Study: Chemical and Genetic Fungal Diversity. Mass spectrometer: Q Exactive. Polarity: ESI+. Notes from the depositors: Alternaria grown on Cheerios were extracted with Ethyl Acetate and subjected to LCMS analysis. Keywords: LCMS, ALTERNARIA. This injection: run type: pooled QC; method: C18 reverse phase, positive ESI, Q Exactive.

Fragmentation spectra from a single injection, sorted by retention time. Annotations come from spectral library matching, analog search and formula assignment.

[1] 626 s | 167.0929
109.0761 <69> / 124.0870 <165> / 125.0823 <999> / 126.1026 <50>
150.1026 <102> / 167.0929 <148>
C7H11N4O+; most likely C7H10N4O as [M+H]+. No structure assigned. Likely class: Organonitrogen compounds. Confidence 0.95.
Ranked candidates for C7H10N4O [M+H]+: CC(=O)Nc1nc(C)nc(C)n1 (in silico): 6%; CC(=O)Nc1nnc(C)c(C)n1 (in silico): 5%; N-[6-(methylamino)pyrimidin-4-yl]acetamide, CNc1cc(NC(C)=O)ncn1: 4%; none of these: 85%
Peak formulas, by exact mass: m/z 167.0929 precursor; m/z 125.0823 C5H9N4+ (C2H2O lost); m/z 124.0870 C6H10N3+ (HNCO lost); m/z 109.0761 C6H9N2+ (CH2N2O lost)

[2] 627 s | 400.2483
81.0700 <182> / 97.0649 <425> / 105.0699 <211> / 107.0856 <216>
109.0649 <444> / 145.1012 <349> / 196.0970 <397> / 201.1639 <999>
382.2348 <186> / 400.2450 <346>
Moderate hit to Altersetin, CC=CC=CC1C=CC2CC(C)CCC2C1(C)C(O)=C1C(=O)C(C(C)O)N=C1O; C24H33NO4 as [M+H]+. The formula is firmer than the structure. Ambiguous: CC=CC=CC1C=CC2CC(C)CCC2C1(C)C(=O)c1c(O)[nH]c(C(C)O)c1O fits too.
Peak formulas, by exact mass: m/z 400.2450 precursor; m/z 201.1639 C15H21+; m/z 196.0970 C10H14NO3+; m/z 145.1012 C11H13+; m/z 107.0856 C8H11+; m/z 105.0699 C8H9+; m/z 81.0700 C6H9+

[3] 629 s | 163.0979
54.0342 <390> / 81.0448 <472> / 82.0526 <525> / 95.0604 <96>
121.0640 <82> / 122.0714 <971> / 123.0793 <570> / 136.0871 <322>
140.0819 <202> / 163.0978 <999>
Ion formula C8H11N4+; adduct and structure open. Confidence 1.00.
Peak formulas, by exact mass: m/z 163.0978 precursor; m/z 136.0871 C7H10N3+ (HCN lost); m/z 123.0793 C6H9N3+•; m/z 122.0714 C6H8N3+ (C2H3N lost); m/z 95.0604 C5H7N2+ (C3H4N2 lost); m/z 81.0448 C4H5N2+ (C4H6N2 lost); m/z 54.0342 C3H4N+
